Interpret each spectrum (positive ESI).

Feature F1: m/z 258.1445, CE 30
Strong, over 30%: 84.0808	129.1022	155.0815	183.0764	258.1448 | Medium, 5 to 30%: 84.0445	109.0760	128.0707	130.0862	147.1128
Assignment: Ion formula C11H20N3O4+; adduct and structure open.
Peaks: 258.1448 = C11H20N3O4+ (precursor); 183.0764 = C8H11N2O3+; 155.0815 = C7H11N2O2+; 147.1128 = C6H15N2O2+; 130.0862 = C6H12NO2+; 129.1022 = C6H13N2O+; 128.0707 = C6H10NO2+; 109.0760 = C6H9N2+; 84.0808 = C5H10N+; 84.0445 = C4H6NO+

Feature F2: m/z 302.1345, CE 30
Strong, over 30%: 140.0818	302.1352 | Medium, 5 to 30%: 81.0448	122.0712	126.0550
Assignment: C12H20N3O6+; most likely C12H19N3O6 as [M+H]+. No structure assigned. Class: Organooxygen compounds.
Peaks: 302.1352 = C12H20N3O6+ (precursor); 140.0818 = C6H10N3O+; 126.0550 = C6H8NO2+; 122.0712 = C6H8N3+; 81.0448 = C4H5N2+
Chance of each structure for C12H19N3O6 [M+H]+: Cc1ncc(COC2OC(CO)C(O)C(O)C2O)c(N)n1 (in silico): 16%; other: 84%

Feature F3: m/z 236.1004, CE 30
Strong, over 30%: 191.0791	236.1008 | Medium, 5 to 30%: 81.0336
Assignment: C9H15N3NaO3+; most likely C9H15N3O3 as [M+Na]+. No structure assigned. This ion alone may not settle the call.
Peaks: 236.1008 = C9H15N3NaO3+ (precursor); 191.0791 = C8H12N2NaO2+; 81.0336 = C5H5O+

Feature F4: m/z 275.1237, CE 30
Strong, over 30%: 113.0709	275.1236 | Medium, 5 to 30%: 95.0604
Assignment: C11H19N2O6+; most likely C11H18N2O6 as [M+H]+. No structure assigned.
Peaks: 275.1236 = C11H19N2O6+ (precursor); 113.0709 = C5H9N2O+; 95.0604 = C5H7N2+
Chance of each structure for C11H18N2O6 [M+H]+: OCC1OC(OCCc2cnc[nH]2)C(O)C(O)C1O (in silico): 20%; other: 80%

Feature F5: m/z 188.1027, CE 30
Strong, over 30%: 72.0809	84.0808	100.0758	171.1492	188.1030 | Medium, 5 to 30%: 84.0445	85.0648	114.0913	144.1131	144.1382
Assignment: Ion formula C7H14N3O3+; adduct and structure open.
Peaks: 188.1030 = C7H14N3O3+ (precursor); 144.1131 = C6H14N3O+; 114.0913 = C6H12NO+; 100.0758 = C5H10NO+; 85.0648 = C5H9O+; 84.0808 = C5H10N+; 84.0445 = C4H6NO+; 72.0809 = C4H10N+

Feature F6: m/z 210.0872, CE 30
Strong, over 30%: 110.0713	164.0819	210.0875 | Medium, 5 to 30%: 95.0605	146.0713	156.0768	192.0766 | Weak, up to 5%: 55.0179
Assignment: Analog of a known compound (CCC(=O)NC(Cc1c[nH]cn1)C(=O)O); mass difference -2.0157, -H2. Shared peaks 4, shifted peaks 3. That gives C9H11N3O3 ([M+H]+). Most simply two fewer hydrogens (one more ring or double bond), position undetermined. The formula is firmer than the structure. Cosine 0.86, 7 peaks.
Peaks: 210.0875 = C9H12N3O3+ (precursor); 192.0766 = C9H10N3O2+; 164.0819 = C8H10N3O+; 156.0768 = C6H10N3O2+; 110.0713 = C5H8N3+; 95.0605 = C5H7N2+; 55.0179 = C3H3O+

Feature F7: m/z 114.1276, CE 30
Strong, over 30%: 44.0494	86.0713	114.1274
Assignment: Ion formula C7H16N+; adduct and structure open. This ion alone may not settle the call.
Peaks: 114.1274 = C7H16N+ (precursor); 44.0494 = C2H6N+

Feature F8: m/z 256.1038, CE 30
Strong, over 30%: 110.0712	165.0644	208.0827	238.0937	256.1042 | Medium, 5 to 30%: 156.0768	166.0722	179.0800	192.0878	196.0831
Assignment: C9H14N5O4+; most likely C9H13N5O4 as [M+H]+. No structure assigned.
Peaks: 256.1042 = C9H14N5O4+ (precursor); 238.0937 = C9H12N5O3+; 208.0827 = C8H10N5O2+; 196.0831 = C7H10N5O2+; 192.0878 = C8H10N5O+; 179.0800 = C7H9N5O+•; 166.0722 = C6H8N5O+; 165.0644 = C6H7N5O+•; 156.0768 = C6H10N3O2+; 110.0712 = C5H8N3+
Chance of each structure for C9H13N5O4 [M+H]+: 7,8-Dihydroneopterin, N=c1nc(O)c2c([nH]1)NCC(C(O)C(O)CO)=N2: 20%; Nc1nc2c(c(=O)[nH]1)NCC(C(O)C(O)CO)=N2: 6%; other: 74%

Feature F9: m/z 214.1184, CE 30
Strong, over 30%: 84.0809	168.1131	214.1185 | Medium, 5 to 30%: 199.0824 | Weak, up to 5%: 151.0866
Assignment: C9H16N3O3+; most likely C9H15N3O3 as [M+H]+. No structure assigned.
Peaks: 214.1185 = C9H16N3O3+ (precursor); 168.1131 = C8H14N3O+; 151.0866 = C8H11N2O+; 84.0809 = C5H10N+
Chance of each structure for C9H15N3O3 [M+H]+: NC(CCCCn1cc[nH]c1=O)C(=O)O (in silico): 11%; other: 89%

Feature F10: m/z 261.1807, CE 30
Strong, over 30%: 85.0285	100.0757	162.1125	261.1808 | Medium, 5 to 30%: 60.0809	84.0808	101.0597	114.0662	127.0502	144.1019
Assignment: C12H25N2O4+; most likely C12H24N2O4 as [M+H]+. No structure assigned. Class: Fatty Acyls.
Peaks: 261.1808 = C12H25N2O4+ (precursor); 162.1125 = C7H16NO3+; 144.1019 = C7H14NO2+; 127.0502 = C5H7N2O2+; 101.0597 = C5H9O2+; 100.0757 = C5H10NO+; 85.0285 = C4H5O2+; 84.0808 = C5H10N+; 60.0809 = C3H10N+
Chance of each structure for C12H24N2O4 [M+H]+: C[N+](C)(C)CC(CC(=O)[O-])OC(=O)CCCCN (in silico): 19%; other: 81%

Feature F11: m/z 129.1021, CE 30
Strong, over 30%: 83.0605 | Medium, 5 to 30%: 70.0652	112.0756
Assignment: Ion formula C6H13N2O+; adduct and structure open.
Peaks: 112.0756 = C6H10NO+; 83.0605 = C4H7N2+; 70.0652 = C4H8N+

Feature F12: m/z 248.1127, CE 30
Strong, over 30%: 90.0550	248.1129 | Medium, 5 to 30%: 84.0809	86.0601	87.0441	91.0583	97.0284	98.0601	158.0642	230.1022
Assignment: Ion formula C10H18NO6+; adduct and structure open.
Peaks: 248.1129 = C10H18NO6+ (precursor); 230.1022 = C10H16NO5+; 98.0601 = C5H8NO+; 97.0284 = C5H5O2+; 90.0550 = C3H8NO2+; 87.0441 = C4H7O2+; 86.0601 = C4H8NO+; 84.0809 = C5H10N+

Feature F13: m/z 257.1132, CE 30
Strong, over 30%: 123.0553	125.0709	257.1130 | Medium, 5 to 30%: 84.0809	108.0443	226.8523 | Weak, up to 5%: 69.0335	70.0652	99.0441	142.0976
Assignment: Ion formula C11H17N2O5+; adduct and structure open. This ion alone may not settle the call.
Peaks: 257.1130 = C11H17N2O5+ (precursor); 125.0709 = C6H9N2O+; 123.0553 = C6H7N2O+; 108.0443 = C6H6NO+; 99.0441 = C5H7O2+; 84.0809 = C5H10N+; 70.0652 = C4H8N+; 69.0335 = C4H5O+

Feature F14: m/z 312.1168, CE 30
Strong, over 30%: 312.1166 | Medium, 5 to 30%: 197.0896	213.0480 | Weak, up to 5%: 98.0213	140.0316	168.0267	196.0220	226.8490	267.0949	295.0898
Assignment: C11H19N3NaO6+; most likely C11H19N3O6 as [M+Na]+. No structure assigned.
Peaks: 312.1166 = C11H19N3NaO6+ (precursor); 295.0898 = C11H16N2NaO6+; 267.0949 = C10H16N2NaO5+; 213.0480 = C6H10N2NaO5+; 197.0896 = C7H14N2NaO3+; 196.0220 = C6H7NNaO5+; 168.0267 = C5H7NNaO4+; 140.0316 = C4H7NNaO3+; 98.0213 = C2H5NNaO2+

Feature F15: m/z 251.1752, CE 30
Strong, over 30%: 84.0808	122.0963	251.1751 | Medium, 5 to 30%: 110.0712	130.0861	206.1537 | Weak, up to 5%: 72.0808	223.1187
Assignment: Ion formula C14H23N2O2+; adduct and structure open.
Peaks: 251.1751 = C14H23N2O2+ (precursor); 206.1537 = C13H20NO+; 130.0861 = C6H12NO2+; 122.0963 = C8H12N+; 84.0808 = C5H10N+; 72.0808 = C4H10N+
Chance of each structure: 2-amino-6-(5-ethyl-2-methylpyridin-1-ium-1-yl)hexanoic acid, CCc1ccc(C)[n+](CCCCC(N)C(=O)O)c1 as [M]+: 34%; 6-amino-2-(2-phenylethylamino)hexanoic acid, NCCCCC(NCCc1ccccc1)C(=O)O as [M+H]+: 4%; other: 62%

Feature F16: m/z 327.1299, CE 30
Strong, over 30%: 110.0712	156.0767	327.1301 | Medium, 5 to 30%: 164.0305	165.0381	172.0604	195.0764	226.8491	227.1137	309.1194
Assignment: C13H19N4O6+; most likely C13H18N4O6 as [M+H]+. No structure assigned.
Peaks: 327.1301 = C13H19N4O6+ (precursor); 309.1194 = C13H17N4O5+; 227.1137 = C9H15N4O3+; 195.0764 = C9H11N2O3+; 172.0604 = C7H10NO4+; 164.0305 = C3H6N3O5+; 156.0767 = C6H10N3O2+; 110.0712 = C5H8N3+
Chance of each structure for C13H18N4O6 [M+H]+: O=C(O)CCC(=O)NCCC(=O)NC(Cc1cnc[nH]1)C(=O)O (in silico): 20%; other: 80%

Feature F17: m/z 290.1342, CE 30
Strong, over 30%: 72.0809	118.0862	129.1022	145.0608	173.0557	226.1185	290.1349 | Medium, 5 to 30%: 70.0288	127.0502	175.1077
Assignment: C11H20N3O6+; most likely C11H19N3O6 as [M+H]+. No structure assigned.
Peaks: 290.1349 = C11H20N3O6+ (precursor); 226.1185 = C10H16N3O3+; 175.1077 = C7H15N2O3+; 173.0557 = C6H9N2O4+; 145.0608 = C5H9N2O3+; 129.1022 = C6H13N2O+; 127.0502 = C5H7N2O2+; 118.0862 = C5H12NO2+; 72.0809 = C4H10N+; 70.0288 = C3H4NO+
Chance of each structure for C11H19N3O6 [M+H]+: Asp-Gly-Val, CC(C)C(NC(=O)CNC(=O)C(N)CC(=O)O)C(=O)O: 14%; CC(C)C(NC(=O)CNC(=O)CC(N)C(=O)O)C(=O)O (in silico): 4%; other: 82%

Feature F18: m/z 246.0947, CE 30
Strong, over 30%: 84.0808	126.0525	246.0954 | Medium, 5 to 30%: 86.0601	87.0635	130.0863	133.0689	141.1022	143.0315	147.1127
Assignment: C8H17NNaO6+; most likely C8H17NO6 as [M+Na]+. No structure assigned. This ion alone may not settle the call.
Peaks: 246.0954 = C8H17NNaO6+ (precursor); 143.0315 = C4H8NaO4+; 130.0863 = C6H12NO2+; 126.0525 = C4H9NNaO2+; 86.0601 = C4H8NO+; 84.0808 = C5H10N+

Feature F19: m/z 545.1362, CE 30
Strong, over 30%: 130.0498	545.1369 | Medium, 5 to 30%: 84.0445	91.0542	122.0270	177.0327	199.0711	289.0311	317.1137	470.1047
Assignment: C21H29N4O9S2+; most likely C21H28N4O9S2 as [M+H]+. No structure assigned.
Peaks: 545.1369 = C21H29N4O9S2+ (precursor); 470.1047 = C19H24N3O7S2+; 199.0711 = C8H11N2O4+; 130.0498 = C5H8NO3+; 122.0270 = C3H8NO2S+; 91.0542 = C7H7+; 84.0445 = C4H6NO+
Chance of each structure for C21H28N4O9S2 [M+H]+: NC(CSSCC(NC(=O)CCC(NC(=O)Cc1ccccc1)C(=O)O)C(=O)NCC(=O)O)C(=O)O (in silico): 20%; other: 80%

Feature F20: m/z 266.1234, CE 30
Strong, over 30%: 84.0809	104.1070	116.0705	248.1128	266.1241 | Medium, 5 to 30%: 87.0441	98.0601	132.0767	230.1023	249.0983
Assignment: C10H20NO7+; most likely C10H19NO7 as [M+H]+. No structure assigned. Class: Carboxylic acids and derivatives.
Peaks: 266.1241 = C10H20NO7+ (precursor); 248.1128 = C10H18NO6+; 230.1023 = C10H16NO5+; 116.0705 = C5H10NO2+; 104.1070 = C5H14NO+; 98.0601 = C5H8NO+; 87.0441 = C4H7O2+; 84.0809 = C5H10N+
Chance of each structure for C10H19NO7 [M+H]+: 1-[(3-carboxypropyl)amino]-1-deoxy-fructofuranose, O=C(O)CCCNCC1(O)OC(CO)C(O)C1O: 15%; O=C(O)CCCNCC1(O)OCC(O)C(O)C1O: 6%; other: 79%

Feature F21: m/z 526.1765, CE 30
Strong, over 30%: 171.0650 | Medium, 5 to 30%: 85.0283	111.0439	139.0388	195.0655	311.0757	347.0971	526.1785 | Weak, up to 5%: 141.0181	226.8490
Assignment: C20H32NO15+; most likely C20H28O15 as [M+NH4]+. No structure assigned. Class: Organooxygen compounds.
Peaks: 526.1785 = C20H32NO15+ (precursor); 347.0971 = C14H19O10+; 195.0655 = C10H11O4+; 171.0650 = C8H11O4+; 141.0181 = C6H5O4+; 139.0388 = C7H7O3+; 111.0439 = C6H7O2+; 85.0283 = C4H5O2+

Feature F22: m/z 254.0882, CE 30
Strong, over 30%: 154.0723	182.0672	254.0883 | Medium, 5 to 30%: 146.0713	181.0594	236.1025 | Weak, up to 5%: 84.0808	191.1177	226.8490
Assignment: C9H12N5O4+; most likely C9H11N5O4 as [M+H]+. No structure assigned.
Peaks: 254.0883 = C9H12N5O4+ (precursor); 182.0672 = C6H8N5O2+; 181.0594 = C6H7N5O2+•; 154.0723 = C5H8N5O+; 146.0713 = C8H8N3+; 84.0808 = C5H10N+

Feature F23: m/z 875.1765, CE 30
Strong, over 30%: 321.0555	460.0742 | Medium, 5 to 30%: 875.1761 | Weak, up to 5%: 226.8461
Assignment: No confident match or formula.

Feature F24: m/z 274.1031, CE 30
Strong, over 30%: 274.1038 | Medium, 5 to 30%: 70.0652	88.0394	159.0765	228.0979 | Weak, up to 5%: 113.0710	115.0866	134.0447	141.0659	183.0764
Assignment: Best ion formula, uncertain: C10H16N3O6+.
Peaks: 274.1038 = C10H16N3O6+ (precursor); 228.0979 = C9H14N3O4+; 183.0764 = C8H11N2O3+; 159.0765 = C6H11N2O3+; 141.0659 = C6H9N2O2+; 134.0447 = C4H8NO4+; 115.0866 = C5H11N2O+; 113.0710 = C5H9N2O+; 88.0394 = C3H6NO2+; 70.0652 = C4H8N+

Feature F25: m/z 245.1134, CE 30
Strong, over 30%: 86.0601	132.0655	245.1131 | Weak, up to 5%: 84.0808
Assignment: C10H17N2O5+; most likely C10H16N2O5 as [M+H]+. No structure assigned.
Peaks: 245.1131 = C10H17N2O5+ (precursor); 132.0655 = C5H10NO3+; 86.0601 = C4H8NO+; 84.0808 = C5H10N+
Chance of each structure for C10H16N2O5 [M+H]+: HPHP dipeptide, O=C(O)C1CC(O)CN1C(=O)C1CC(O)CN1: 32%; O=C(OC(=O)C1CC(O)CN1)C1CC(O)CN1: 7%; O=C(OC1CCNC1C(=O)O)C1NCCC1O: 7%; O=C(OC1CCNC1C(=O)O)C1CC(O)CN1: 6%; other: 48%

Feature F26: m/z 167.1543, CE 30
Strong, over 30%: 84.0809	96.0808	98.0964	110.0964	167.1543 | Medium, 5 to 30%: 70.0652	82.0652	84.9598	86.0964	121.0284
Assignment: Ion formula C10H19N2+; adduct and structure open.
Peaks: 167.1543 = C10H19N2+ (precursor); 110.0964 = C7H12N+; 98.0964 = C6H12N+; 96.0808 = C6H10N+; 86.0964 = C5H12N+; 84.0809 = C5H10N+; 82.0652 = C5H8N+; 70.0652 = C4H8N+

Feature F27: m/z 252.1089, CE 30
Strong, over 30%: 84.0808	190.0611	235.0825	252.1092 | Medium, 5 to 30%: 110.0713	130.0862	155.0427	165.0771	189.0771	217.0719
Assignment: C10H14N5O3+; most likely C10H13N5O3 as [M+H]+. No structure assigned.
Peaks: 252.1092 = C10H14N5O3+ (precursor); 235.0825 = C10H11N4O3+; 217.0719 = C10H9N4O2+; 190.0611 = C9H8N3O2+; 189.0771 = C9H9N4O+; 165.0771 = C7H9N4O+; 130.0862 = C6H12NO2+; 110.0713 = C5H8N3+; 84.0808 = C5H10N+
Chance of each structure: NC(=O)CC1NC(=O)C(Cc2cnc[nH]2)NC1=O as [M+H]+ (in silico): 20%; Asparaginyl-Histidine, NC(=O)CC(N)C(=O)NC(Cc1c[nH]cn1)C(=O)O as [M+H-H2O]+: 4%; other: 76%

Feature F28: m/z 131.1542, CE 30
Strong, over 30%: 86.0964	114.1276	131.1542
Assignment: C7H19N2+; most likely C7H18N2 as [M+H]+. No structure assigned.
Peaks: 131.1542 = C7H19N2+ (precursor); 114.1276 = C7H16N+; 86.0964 = C5H12N+
Chance of each structure for C7H18N2 [M+H]+: heptan-2-ylhydrazine, CCCCCC(C)NN: 14%; other: 86%

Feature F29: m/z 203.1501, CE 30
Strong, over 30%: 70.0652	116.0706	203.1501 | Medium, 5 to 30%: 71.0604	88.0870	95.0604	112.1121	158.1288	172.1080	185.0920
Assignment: Formula C8H18N4O2, ion [M+H]+. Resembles Symmetric dimethylarginine (CN=C(NC)NCCCC(N)C(=O)O) but not peak for peak; possibly an isomer. Alternative with the same formula: N,N-dimethylarginine (CN(C)C(=N)NCCCC(N)C(=O)O). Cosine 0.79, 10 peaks.
Peaks: 203.1501 = C8H19N4O2+ (precursor); 172.1080 = C7H14N3O2+; 158.1288 = C7H16N3O+; 116.0706 = C5H10NO2+; 88.0870 = C3H10N3+; 71.0604 = C3H7N2+; 70.0652 = C4H8N+

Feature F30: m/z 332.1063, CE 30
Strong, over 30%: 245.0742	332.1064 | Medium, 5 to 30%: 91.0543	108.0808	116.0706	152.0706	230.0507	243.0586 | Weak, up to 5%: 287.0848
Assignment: Ion formula C10H19N3NaO8+; adduct and structure open. This ion alone may not settle the call.
Peaks: 332.1064 = C10H19N3NaO8+ (precursor); 287.0848 = C9H16N2NaO7+; 245.0742 = C7H14N2NaO6+; 243.0586 = C7H12N2NaO6+; 152.0706 = C8H10NO2+; 116.0706 = C5H10NO2+; 108.0808 = C7H10N+; 91.0543 = C7H7+
